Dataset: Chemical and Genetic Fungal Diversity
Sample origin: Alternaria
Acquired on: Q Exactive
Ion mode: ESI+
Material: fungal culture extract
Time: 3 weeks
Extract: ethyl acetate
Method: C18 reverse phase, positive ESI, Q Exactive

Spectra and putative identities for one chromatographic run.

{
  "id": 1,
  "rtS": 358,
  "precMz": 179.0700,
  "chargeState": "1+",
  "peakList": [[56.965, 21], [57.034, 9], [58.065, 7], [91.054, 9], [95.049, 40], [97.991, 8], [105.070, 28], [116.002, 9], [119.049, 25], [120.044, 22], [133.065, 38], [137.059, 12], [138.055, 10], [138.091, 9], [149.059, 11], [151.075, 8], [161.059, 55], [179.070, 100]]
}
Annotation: C10H11O3+; most likely C10H10O3 as [M+H]+. No structure assigned. Confidence 0.88.

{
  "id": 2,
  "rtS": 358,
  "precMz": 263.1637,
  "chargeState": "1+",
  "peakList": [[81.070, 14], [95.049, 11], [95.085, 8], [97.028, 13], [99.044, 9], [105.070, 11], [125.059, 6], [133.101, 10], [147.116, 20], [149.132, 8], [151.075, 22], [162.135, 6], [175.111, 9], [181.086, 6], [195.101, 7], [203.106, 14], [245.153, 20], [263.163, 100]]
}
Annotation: Ion formula C16H23O3+; adduct and structure open. Confidence 1.00.
Chance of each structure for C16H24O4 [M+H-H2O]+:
- CC1CCCC=CC2CC(O)CC2C(O)C=CC(=O)O1: 28%
- something else: 72%

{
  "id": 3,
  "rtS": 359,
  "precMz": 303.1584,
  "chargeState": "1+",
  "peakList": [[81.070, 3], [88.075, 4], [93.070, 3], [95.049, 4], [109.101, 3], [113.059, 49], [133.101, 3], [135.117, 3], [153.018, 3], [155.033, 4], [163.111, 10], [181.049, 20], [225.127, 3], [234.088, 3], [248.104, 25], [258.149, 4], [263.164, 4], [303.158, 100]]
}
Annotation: Ion formula C18H23O4+; adduct and structure open. Confidence 0.98.

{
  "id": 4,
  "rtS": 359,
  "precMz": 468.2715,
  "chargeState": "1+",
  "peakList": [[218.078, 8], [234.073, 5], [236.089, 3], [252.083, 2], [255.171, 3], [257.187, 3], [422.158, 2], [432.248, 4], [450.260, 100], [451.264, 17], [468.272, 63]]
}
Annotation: C26H39NNaO5+; most likely C26H39NO5 as [M+Na]+. No structure assigned. Confidence 0.87.

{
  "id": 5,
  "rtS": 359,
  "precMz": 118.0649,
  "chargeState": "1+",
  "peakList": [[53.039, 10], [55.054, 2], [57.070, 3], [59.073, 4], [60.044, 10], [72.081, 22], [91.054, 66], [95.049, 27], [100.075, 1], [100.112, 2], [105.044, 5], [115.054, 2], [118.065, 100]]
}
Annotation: Ion formula C8H8N+; adduct and structure open. Confidence 1.00.

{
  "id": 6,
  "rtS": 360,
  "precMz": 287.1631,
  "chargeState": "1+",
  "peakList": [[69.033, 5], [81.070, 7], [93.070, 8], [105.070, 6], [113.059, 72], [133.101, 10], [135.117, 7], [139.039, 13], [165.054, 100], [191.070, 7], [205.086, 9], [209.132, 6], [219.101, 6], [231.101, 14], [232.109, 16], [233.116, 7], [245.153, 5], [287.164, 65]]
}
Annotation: Ion formula C18H23O3+; adduct and structure open. Confidence 0.99.

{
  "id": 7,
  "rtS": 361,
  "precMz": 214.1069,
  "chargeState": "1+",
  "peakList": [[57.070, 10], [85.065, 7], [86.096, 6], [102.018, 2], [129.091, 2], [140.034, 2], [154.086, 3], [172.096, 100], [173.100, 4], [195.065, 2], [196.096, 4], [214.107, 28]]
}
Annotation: Ion formula C10H16NO4+; adduct and structure open. Confidence 1.00.

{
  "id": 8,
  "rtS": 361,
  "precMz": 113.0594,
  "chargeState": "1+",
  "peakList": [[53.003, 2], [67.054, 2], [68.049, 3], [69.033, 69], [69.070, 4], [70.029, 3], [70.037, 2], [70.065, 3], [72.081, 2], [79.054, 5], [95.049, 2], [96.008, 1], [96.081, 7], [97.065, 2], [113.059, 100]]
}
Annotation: Ion formula C6H9O2+; adduct and structure open. May be an in-source fragment. Confidence 1.00.

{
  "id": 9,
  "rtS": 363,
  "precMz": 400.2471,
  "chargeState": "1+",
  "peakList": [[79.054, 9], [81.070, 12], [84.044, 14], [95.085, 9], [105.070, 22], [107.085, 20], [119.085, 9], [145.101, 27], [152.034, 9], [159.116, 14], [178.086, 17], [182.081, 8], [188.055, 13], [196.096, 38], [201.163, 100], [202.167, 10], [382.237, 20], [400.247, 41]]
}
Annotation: [M+H]+ of Altersetin (C24H33NO4); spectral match. CC=CC=CC1C=CC2CC(C)CCC2C1(C)C(O)=C1C(=O)C(C(C)O)N=C1O The spectrum does not separate it from CC=CC=CC1C=CC2CC(C)CCC2C1(C)C(=O)c1c(O)[nH]c(C(C)O)c1O. Class: Pyrrolines.

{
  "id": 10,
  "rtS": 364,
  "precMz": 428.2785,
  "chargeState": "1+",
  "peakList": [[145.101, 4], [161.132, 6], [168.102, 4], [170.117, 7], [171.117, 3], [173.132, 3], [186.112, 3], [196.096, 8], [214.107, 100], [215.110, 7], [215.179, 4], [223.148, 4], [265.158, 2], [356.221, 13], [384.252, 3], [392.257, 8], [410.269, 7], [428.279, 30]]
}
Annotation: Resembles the [M+H]+ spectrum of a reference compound (CCC(C)c1c(O)c(C(=O)C2C3C(C)CC(C)CC3C=CC2C2(C)OC2C)c(O)n1C, m/z 430.2952); the precursor differs by -H2. (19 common, 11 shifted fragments) So [M+H]+ of C26H37NO4. The link is tentative.

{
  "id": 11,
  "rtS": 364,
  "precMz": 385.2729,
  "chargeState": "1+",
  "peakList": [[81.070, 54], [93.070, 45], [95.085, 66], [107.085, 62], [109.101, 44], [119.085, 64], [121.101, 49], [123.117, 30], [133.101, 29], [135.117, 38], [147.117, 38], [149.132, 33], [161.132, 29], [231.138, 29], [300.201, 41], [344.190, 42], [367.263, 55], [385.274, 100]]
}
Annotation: Ion formula C25H37O3+; adduct and structure open. Confidence 1.00.

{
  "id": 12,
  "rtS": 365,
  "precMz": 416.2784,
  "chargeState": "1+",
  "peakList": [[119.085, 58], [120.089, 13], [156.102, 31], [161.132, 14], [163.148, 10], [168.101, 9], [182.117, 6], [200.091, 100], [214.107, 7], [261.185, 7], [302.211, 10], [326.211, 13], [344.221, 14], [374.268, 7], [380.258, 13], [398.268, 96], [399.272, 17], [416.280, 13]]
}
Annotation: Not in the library, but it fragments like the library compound (CCC(C)c1c(O)c(C(=O)C2C3C(C)CC(C)CC3C=CC2C2(C)OC2C)c(O)n1C) offset by -14.0157 = -CH2. 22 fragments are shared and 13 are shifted. Ion C25H38NO4+, neutral C25H37NO4. Probably one CH2 fewer (demethylated form or lower homolog); the site is not known. The scaffold is a hypothesis.
